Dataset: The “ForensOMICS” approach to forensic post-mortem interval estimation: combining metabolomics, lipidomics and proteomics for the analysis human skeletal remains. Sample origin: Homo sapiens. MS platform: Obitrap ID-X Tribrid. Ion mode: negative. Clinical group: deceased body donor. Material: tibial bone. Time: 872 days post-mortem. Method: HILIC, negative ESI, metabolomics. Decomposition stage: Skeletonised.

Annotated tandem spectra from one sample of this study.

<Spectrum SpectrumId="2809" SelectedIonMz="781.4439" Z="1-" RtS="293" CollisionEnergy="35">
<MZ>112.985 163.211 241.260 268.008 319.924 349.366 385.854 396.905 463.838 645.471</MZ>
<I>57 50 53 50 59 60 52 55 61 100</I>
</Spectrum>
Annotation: Unknown.

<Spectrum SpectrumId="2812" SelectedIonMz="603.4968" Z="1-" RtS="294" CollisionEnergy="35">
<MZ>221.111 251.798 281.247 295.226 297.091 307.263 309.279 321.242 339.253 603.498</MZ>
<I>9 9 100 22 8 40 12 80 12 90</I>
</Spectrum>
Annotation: Peaks explained: 321.242 C20H33O3-, 281.247 C18H33O2-. The ion is C38H67O5-. Confidence 0.97.

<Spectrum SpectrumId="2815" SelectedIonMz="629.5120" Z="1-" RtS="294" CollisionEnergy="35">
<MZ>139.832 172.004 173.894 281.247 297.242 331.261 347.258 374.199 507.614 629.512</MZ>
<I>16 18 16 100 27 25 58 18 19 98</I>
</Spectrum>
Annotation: No confident match or formula.

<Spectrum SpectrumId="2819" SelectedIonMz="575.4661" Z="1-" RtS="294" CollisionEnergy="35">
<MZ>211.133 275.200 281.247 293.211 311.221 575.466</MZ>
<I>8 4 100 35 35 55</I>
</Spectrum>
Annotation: The ion is C34H64NaO5-. This ion alone may not settle the call. Confidence 0.93.

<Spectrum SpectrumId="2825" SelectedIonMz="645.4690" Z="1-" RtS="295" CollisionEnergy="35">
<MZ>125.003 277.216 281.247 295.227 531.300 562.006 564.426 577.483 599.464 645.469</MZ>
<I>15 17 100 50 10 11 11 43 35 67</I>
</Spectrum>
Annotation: The ion is C37H66NaO7-. This ion alone may not settle the call. Confidence 0.91.

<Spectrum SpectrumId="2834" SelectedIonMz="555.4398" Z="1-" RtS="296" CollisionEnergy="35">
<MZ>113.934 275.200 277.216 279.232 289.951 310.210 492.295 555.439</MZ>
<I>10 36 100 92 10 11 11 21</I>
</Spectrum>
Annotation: Peaks explained: 279.232 C18H31O2-, 277.216 C18H29O2-, 275.200 C18H27O2-. The ion is C36H59O4-. Confidence 1.00.

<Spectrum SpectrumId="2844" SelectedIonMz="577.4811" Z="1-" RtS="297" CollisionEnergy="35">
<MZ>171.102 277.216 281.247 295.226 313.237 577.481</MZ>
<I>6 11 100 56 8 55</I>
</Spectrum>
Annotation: Main product ions: 295.226 C18H31O3-, 281.247 C18H33O2-. The ion is C36H65O5-. Confidence 1.00.

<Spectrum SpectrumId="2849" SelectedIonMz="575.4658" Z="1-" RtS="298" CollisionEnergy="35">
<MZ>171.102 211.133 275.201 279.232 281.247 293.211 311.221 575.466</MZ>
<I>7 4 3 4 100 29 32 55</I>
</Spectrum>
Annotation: The ion is C34H64NaO5-. This ion alone may not settle the call. Confidence 0.96.
